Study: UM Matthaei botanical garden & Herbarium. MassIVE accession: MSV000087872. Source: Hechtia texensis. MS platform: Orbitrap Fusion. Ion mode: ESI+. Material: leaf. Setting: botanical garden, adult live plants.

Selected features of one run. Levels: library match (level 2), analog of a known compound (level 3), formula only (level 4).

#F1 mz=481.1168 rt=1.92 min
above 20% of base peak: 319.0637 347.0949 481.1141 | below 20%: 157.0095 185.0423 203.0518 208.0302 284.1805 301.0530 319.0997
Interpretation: Likely formula C16H26O15 ([M+Na]+, ion C16H26NaO15+).
Candidates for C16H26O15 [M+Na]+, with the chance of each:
  O=C(O)CC(O)C(=O)OCC1OC(O)C(O)C(O)C1OC1OC(CO)C(O)C(O)C1O: 0.13
  O=C(O)CC(O)C(=O)OCC1(OC2OC(CO)C(O)C(O)C2O)OC(CO)C(O)C1O: 0.06
  O=C(O)CC(OC1OC(COC2OC(CO)C(O)C(O)C2O)C(O)C(O)C1O)C(=O)O: 0.05
  none of these: 0.76
Peak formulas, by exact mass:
  185.0423 = C6H10NaO5+
  203.0518 = C6H12NaO6+
  301.0530 = C10H14NaO9+
  319.0637 = C10H16NaO10+
  319.0997 = C11H20NaO9+
  347.0949 = C12H20NaO10+
  481.1141 = precursor

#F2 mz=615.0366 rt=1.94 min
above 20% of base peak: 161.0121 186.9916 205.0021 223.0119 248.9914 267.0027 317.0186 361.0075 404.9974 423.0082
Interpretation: Unknown.

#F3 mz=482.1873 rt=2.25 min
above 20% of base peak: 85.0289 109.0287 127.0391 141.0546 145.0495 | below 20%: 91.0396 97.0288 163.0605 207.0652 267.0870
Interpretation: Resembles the [M+NH4]+ spectrum of Orcinol gentiobioside (Cc1cc(O)cc(OC2OC(COC3OC(CO)C(O)C(O)C3O)C(O)C(O)C2O)c1, m/z 466.1919); the precursor differs by +O. So [M+NH4]+ of C19H28O13. Probably an extra oxygen (hydroxylated or oxidized form); the site is not known. The formula is firmer than the structure.
Peak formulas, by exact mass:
  85.0289 = C4H5O2+
  97.0288 = C5H5O2+
  109.0287 = C6H5O2+
  127.0391 = C6H7O3+
  141.0546 = C7H9O3+
  145.0495 = C6H9O4+
  163.0605 = C6H11O5+
  207.0652 = C11H11O4+

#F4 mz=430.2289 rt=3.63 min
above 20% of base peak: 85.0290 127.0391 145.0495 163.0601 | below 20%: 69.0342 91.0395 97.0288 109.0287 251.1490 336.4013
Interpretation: Likely formula C17H32O11 ([M+NH4]+, ion C17H36NO11+).
Candidates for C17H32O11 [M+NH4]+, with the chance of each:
  CCCCCOC1OC(CO)C(OC2OC(CO)C(O)C(O)C2O)C(O)C1O: 0.06
  CCCC(C)OC1OC(COC2OC(CO)C(O)C(O)C2O)C(O)C(O)C1O: 0.04
  Isopentyl gentiobioside, CC(C)CCOC1OC(COC2OC(CO)C(O)C(O)C2O)C(O)C(O)C1O: 0.03
  none of these: 0.87
Peak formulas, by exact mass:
  85.0290 = C4H5O2+
  91.0395 = C3H7O3+
  97.0288 = C5H5O2+
  127.0391 = C6H7O3+
  145.0495 = C6H9O4+
  163.0601 = C6H11O5+
  251.1490 = C11H23O6+

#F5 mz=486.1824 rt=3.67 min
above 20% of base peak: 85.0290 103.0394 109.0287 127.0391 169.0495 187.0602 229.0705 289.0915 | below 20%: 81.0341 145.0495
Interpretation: Likely formula C18H28O14 ([M+NH4]+, ion C18H32NO14+).
Peak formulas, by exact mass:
  81.0341 = C5H5O+
  85.0290 = C4H5O2+
  103.0394 = C4H7O3+
  109.0287 = C6H5O2+
  127.0391 = C6H7O3+
  145.0495 = C6H9O4+
  169.0495 = C8H9O4+
  187.0602 = C8H11O5+
  229.0705 = C10H13O6+
  289.0915 = C12H17O8+

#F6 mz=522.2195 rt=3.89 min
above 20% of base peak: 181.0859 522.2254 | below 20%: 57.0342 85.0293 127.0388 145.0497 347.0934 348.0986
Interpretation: Likely formula C22H32O13 ([M+NH4]+, ion C22H36NO13+).
Peak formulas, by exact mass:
  85.0293 = C4H5O2+
  127.0388 = C6H7O3+
  145.0497 = C6H9O4+
  181.0859 = C10H13O3+

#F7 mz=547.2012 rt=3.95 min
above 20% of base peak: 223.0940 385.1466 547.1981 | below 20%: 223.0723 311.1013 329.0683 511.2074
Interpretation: Composition C22H36NaO14+; not identified further.
Peak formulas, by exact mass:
  223.0940 = C10H16NaO4+
  329.0683 = C8H18NaO12+
  385.1466 = C16H26NaO9+
  547.1981 = precursor

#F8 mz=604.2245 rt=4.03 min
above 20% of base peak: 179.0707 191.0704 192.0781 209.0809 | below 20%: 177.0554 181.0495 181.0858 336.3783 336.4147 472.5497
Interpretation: Likely formula C26H34O15 ([M+NH4]+, ion C26H38NO15+).
Peak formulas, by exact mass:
  177.0554 = C10H9O3+
  179.0707 = C10H11O3+
  181.0495 = C9H9O4+
  181.0858 = C10H13O3+
  191.0704 = C11H11O3+
  192.0781 = C11H12O3+•
  209.0809 = C11H13O4+

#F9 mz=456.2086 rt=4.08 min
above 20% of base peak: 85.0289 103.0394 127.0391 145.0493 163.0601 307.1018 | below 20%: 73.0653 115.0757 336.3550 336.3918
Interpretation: Likely formula C18H30O12 ([M+NH4]+, ion C18H34NO12+).
Peak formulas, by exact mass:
  73.0653 = C4H9O+
  85.0289 = C4H5O2+
  103.0394 = C4H7O3+
  115.0757 = C6H11O2+
  127.0391 = C6H7O3+
  145.0493 = C6H9O4+
  163.0601 = C6H11O5+
  307.1018 = C12H19O9+

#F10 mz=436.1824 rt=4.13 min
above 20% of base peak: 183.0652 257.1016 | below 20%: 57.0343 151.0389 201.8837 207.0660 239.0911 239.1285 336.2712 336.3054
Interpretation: Likely formula C18H26O11 ([M+NH4]+, ion C18H30NO11+).
Peak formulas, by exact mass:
  151.0389 = C8H7O3+
  183.0652 = C9H11O4+
  239.0911 = C12H15O5+
  239.1285 = C13H19O4+
  257.1016 = C12H17O6+

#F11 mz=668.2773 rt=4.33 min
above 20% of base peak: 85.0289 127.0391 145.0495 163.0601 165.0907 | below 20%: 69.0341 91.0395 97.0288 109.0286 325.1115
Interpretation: Likely formula C28H42O17 ([M+NH4]+, ion C28H46NO17+).
Peak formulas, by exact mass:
  69.0341 = C4H5O+
  85.0289 = C4H5O2+
  91.0395 = C3H7O3+
  97.0288 = C5H5O2+
  109.0286 = C6H5O2+
  127.0391 = C6H7O3+
  145.0495 = C6H9O4+
  163.0601 = C6H11O5+
  165.0907 = C10H13O2+

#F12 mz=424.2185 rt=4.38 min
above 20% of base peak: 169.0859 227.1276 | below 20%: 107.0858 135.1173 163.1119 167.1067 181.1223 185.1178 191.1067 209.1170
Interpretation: Composition C18H34NO10+; not identified further.
Peak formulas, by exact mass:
  107.0858 = C8H11+
  163.1119 = C11H15O+
  169.0859 = C9H13O3+
  181.1223 = C11H17O2+
  185.1178 = C10H17O3+
  191.1067 = C12H15O2+
  209.1170 = C12H17O3+
  227.1276 = C12H19O4+

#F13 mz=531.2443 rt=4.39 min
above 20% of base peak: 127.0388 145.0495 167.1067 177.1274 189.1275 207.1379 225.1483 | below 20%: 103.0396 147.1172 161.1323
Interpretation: Composition C25H39O12+; not identified further.
Peak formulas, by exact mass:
  103.0396 = C4H7O3+
  127.0388 = C6H7O3+
  145.0495 = C6H9O4+
  147.1172 = C11H15+
  161.1323 = C12H17+
  167.1067 = C10H15O2+
  177.1274 = C12H17O+
  189.1275 = C13H17O+
  207.1379 = C13H19O2+
  225.1483 = C13H21O3+

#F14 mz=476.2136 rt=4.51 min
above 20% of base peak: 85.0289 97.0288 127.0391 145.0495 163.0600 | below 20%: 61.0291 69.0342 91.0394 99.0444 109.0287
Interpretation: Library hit: 2-(hydroxymethyl)-6-[[3,4,5-trihydroxy-6-(4-prop-2-enylphenoxy)oxan-2-yl]methoxy]oxane-3,4,5-triol; C21H30O11; [M+NH4]+; C=CCc1ccc(OC2OC(COC3OC(CO)C(O)C(O)C3O)C(O)C(O)C2O)cc1. A positional isomer or stereoisomer could give the same spectrum.
Peak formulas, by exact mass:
  61.0291 = C2H5O2+
  69.0342 = C4H5O+
  85.0289 = C4H5O2+
  91.0394 = C3H7O3+
  97.0288 = C5H5O2+
  99.0444 = C5H7O2+
  109.0287 = C6H5O2+
  127.0391 = C6H7O3+
  145.0495 = C6H9O4+
  163.0600 = C6H11O5+

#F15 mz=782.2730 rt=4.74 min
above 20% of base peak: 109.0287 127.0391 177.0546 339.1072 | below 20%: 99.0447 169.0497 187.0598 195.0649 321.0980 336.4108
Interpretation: Likely formula C32H44O21 ([M+NH4]+, ion C32H48NO21+). Likely class: Cinnamic acids and derivatives.
Peak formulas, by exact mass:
  99.0447 = C5H7O2+
  109.0287 = C6H5O2+
  127.0391 = C6H7O3+
  169.0497 = C8H9O4+
  177.0546 = C10H9O3+
  187.0598 = C8H11O5+
  321.0980 = C16H17O7+
  339.1072 = C16H19O8+

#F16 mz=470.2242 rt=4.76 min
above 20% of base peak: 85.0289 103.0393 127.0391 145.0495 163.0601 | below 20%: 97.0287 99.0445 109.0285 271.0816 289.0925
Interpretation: Likely formula C19H32O12 ([M+NH4]+, ion C19H36NO12+).
Peak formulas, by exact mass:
  85.0289 = C4H5O2+
  97.0287 = C5H5O2+
  99.0445 = C5H7O2+
  103.0393 = C4H7O3+
  109.0285 = C6H5O2+
  127.0391 = C6H7O3+
  145.0495 = C6H9O4+
  163.0601 = C6H11O5+

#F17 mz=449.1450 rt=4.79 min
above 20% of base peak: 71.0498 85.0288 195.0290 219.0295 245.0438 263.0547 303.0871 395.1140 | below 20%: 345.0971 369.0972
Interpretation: Likely formula C22H24O10 ([M+H]+, ion C22H25O10+). Likely class: Flavonoids.
Peak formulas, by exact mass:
  71.0498 = C4H7O+
  85.0288 = C4H5O2+
  195.0290 = C9H7O5+
  219.0295 = C11H7O5+
  245.0438 = C13H9O5+
  263.0547 = C13H11O6+
  303.0871 = C16H15O6+
  345.0971 = C18H17O7+
  369.0972 = C20H17O7+ (loss of C2H8O3)
  395.1140 = C22H19O7+ (loss of 3 H2O)

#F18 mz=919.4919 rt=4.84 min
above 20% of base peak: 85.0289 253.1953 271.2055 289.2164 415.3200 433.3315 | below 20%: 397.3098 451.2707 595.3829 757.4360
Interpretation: Composition C45H75O19+; not identified further. Likely class: Steroids and steroid derivatives.
Candidates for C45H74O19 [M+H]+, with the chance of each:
  CC(CCC1(O)OC2CC3C4CC=C5CC(OC6OC(CO)C(OC7OC(CO)C(O)C(O)C7O)C(O)C6O)CCC5(C)C4CCC3(C)C2C1C)COC1OC(CO)C(O)C(O)C1O: 0.04
  Melongoside O, CC(CCC1(O)OC2CC3C4CC=C5CC(OC6OC(CO)C(O)C(OC7OC(CO)C(O)C(O)C7O)C6O)CCC5(C)C4CCC3(C)C2C1C)COC1OC(CO)C(O)C(O)C1O: 0.04
  CC(CCC1(O)OC2CC3C4CC=C5CC(OC6OC(CO)C(O)C(O)C6OC6OC(CO)C(O)C(O)C6O)CCC5(C)C4CCC3(C)C2C1C)COC1OC(CO)C(O)C(O)C1O: 0.03
  none of these: 0.89
Peak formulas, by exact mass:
  85.0289 = C4H5O2+
  253.1953 = C19H25+
  271.2055 = C19H27O+
  289.2164 = C19H29O2+
  397.3098 = C27H41O2+
  415.3200 = C27H43O3+
  433.3315 = C27H45O4+
  451.2707 = C25H39O7+
  595.3829 = C33H55O9+
  757.4360 = C39H65O14+

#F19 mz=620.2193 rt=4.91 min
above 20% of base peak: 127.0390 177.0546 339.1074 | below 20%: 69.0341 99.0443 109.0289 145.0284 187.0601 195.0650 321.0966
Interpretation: Likely formula C26H34O16 ([M+NH4]+, ion C26H38NO16+). Likely class: Cinnamic acids and derivatives.
Peak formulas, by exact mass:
  99.0443 = C5H7O2+
  109.0289 = C6H5O2+
  127.0390 = C6H7O3+
  145.0284 = C9H5O2+
  177.0546 = C10H9O3+
  195.0650 = C10H11O4+
  321.0966 = C16H17O7+
  339.1074 = C16H19O8+

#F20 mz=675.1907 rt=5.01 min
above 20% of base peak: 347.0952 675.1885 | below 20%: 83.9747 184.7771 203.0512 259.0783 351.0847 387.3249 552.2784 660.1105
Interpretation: Composition C30H36NaO16+; not identified further.
Peak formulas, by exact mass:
  259.0783 = C9H16NaO7+
  347.0952 = C12H20NaO10+
  351.0847 = C18H16NaO6+
  675.1885 = precursor

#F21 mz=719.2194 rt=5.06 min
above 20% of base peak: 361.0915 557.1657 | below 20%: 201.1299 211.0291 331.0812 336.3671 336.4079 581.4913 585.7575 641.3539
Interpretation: Composition C34H39O17+; not identified further.
Peak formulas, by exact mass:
  331.0812 = C17H15O7+
  361.0915 = C18H17O8+
  557.1657 = C28H29O12+

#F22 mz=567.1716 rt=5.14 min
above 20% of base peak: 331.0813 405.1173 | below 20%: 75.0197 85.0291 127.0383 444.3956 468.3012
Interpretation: Likely formula C26H30O14 ([M+H]+, ion C26H31O14+). Likely class: Flavonoids.
Peak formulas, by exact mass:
  85.0291 = C4H5O2+
  331.0813 = C17H15O7+
  405.1173 = C20H21O9+

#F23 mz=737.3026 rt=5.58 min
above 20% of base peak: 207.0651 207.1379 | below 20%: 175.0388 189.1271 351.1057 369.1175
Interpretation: Composition C36H49O16+; not identified further.
Peak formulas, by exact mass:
  175.0388 = C10H7O3+
  207.0651 = C11H11O4+
  207.1379 = C13H19O2+

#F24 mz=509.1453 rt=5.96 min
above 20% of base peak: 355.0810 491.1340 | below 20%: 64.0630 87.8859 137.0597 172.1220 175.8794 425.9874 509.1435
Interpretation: Composition C27H25O10+; not identified further.
Peak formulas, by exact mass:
  137.0597 = C8H9O2+
  355.0810 = C19H15O7+
  491.1340 = C27H23O9+ (loss of H2O)
  509.1435 = precursor

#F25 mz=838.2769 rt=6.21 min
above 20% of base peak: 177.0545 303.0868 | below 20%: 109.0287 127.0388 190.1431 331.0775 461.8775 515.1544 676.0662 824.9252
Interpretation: [M+NH4]+ of C38H44O20: Smiglaside C (Not validated), COc1cc(C=CC(=O)OCC2OC(CO)(OC3OC(COC(C)=O)C(OC(C)=O)C(O)C3OC(C)=O)C(OC(=O)C=Cc3ccc(O)c(OC)c3)C2O)ccc1O, or an isomer much like it. Likely class: Carboxylic acids and derivatives.
Candidates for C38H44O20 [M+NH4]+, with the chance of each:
  Smiglaside C (Not validated), COc1cc(C=CC(=O)OCC2OC(CO)(OC3OC(COC(C)=O)C(OC(C)=O)C(O)C3OC(C)=O)C(OC(=O)C=Cc3ccc(O)c(OC)c3)C2O)ccc1O: 0.35
  COc1cc(C=CC(=O)OCC2OC(COC(C)=O)(OC3OC(COC(C)=O)C(O)C(O)C3O)C(OC(=O)C=Cc3ccc(O)c(OC)c3)C2OC(C)=O)ccc1O: 0.03
  none of these: 0.62
Peak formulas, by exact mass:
  109.0287 = C6H5O2+
  127.0388 = C6H7O3+
  177.0545 = C10H9O3+
  303.0868 = C16H15O6+
  515.1544 = C26H27O11+

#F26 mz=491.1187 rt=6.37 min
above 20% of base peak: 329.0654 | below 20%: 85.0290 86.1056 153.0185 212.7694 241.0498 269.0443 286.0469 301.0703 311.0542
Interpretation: Likely formula C23H22O12 ([M+H]+, ion C23H23O12+).
Peak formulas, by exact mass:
  153.0185 = C7H5O4+
  241.0498 = C14H9O4+
  269.0443 = C15H9O5+
  301.0703 = C16H13O6+
  329.0654 = C17H13O7+

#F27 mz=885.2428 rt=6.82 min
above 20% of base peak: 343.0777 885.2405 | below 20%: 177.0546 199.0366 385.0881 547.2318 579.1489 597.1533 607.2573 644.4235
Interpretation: [M+Na]+ of C40H46O21: COc1cc(C=CC(=O)OCC2OC(COC(C)=O)(OC3OC(COC(C)=O)C(OC(C)=O)C(O)C3OC(C)=O)C(OC(=O)C=Cc3ccc(O)c(OC)c3)C2O)ccc1O, or an isomer much like it. Likely class: Carboxylic acids and derivatives.
Candidates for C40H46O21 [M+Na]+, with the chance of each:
  COc1cc(C=CC(=O)OCC2OC(COC(C)=O)(OC3OC(COC(C)=O)C(OC(C)=O)C(O)C3OC(C)=O)C(OC(=O)C=Cc3ccc(O)c(OC)c3)C2O)ccc1O: 0.17
  COc1cc(C=CC(=O)OCC2OC(COC(C)=O)(OC3OC(COC(C)=O)C(O)C(OC(C)=O)C3OC(C)=O)C(OC(=O)C=Cc3ccc(O)c(OC)c3)C2O)ccc1O: 0.10
  COc1cc(C=CC(=O)OCC2OC(COC(C)=O)(OC3OC(COC(C)=O)C(OC(C)=O)C(OC(C)=O)C3O)C(OC(=O)C=Cc3ccc(O)c(OC)c3)C2O)ccc1O: 0.06
  COc1cc(C=CC(=O)OCC2OC(CO)(OC3OC(COC(C)=O)C(OC(C)=O)C(O)C3OC(C)=O)C(OC(=O)C=Cc3ccc(OC(C)=O)c(OC)c3)C2O)ccc1O (in silico): 0.04
  none of these: 0.63
Peak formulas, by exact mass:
  177.0546 = C10H9O3+
  199.0366 = C10H8NaO3+
  343.0777 = C16H16NaO7+
  597.1533 = C19H33O21+
  885.2405 = precursor
